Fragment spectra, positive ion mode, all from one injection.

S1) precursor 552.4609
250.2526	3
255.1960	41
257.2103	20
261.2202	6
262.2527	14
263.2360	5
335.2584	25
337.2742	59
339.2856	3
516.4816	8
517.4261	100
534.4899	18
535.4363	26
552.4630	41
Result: [M+NH4]+ of DG 30:3, C33H58O5 (rule-based lipid annotation). Retention 355 s.
Assigned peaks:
255.1960: C15H27O3+
257.2103: C15H29O3+
261.2202: C18H29O+
262.2527: C18H32N+
263.2360: C18H31O+
335.2584: C21H35O3+
337.2742: C21H37O3+
517.4261: C33H57O4+
535.4363: C33H59O5+
552.4630: C33H62NO5+ precursor

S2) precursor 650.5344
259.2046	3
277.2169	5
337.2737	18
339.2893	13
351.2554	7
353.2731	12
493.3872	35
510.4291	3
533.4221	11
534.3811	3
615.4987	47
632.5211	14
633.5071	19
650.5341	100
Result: Formula only (level 4): ion C39H72NO6+; adduct uncertain. Retention 355 s.
Assigned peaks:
259.2046: C18H27O+
277.2169: C18H29O2+
337.2737: C21H37O3+
339.2893: C21H39O3+
353.2731: C24H35NO+•
493.3872: C30H53O5+
533.4221: C33H57O5+
615.4987: C39H67O5+
633.5071: C39H69O6+
650.5341: C39H72NO6+ precursor

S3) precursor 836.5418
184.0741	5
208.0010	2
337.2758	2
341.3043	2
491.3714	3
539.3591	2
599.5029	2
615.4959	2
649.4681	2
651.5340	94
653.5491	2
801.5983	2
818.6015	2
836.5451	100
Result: PS 40:6, C46H78NO10P, [M+H]+; phosphatidylserine by its class-specific fragments. Retention 359 s.

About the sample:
Source given for the study: Homo sapiens/Rattus norvegicus
Study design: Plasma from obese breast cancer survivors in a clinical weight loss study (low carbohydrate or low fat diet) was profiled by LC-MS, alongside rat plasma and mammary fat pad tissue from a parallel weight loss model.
Sample metadata: method: QTOF positive mode
Dataset: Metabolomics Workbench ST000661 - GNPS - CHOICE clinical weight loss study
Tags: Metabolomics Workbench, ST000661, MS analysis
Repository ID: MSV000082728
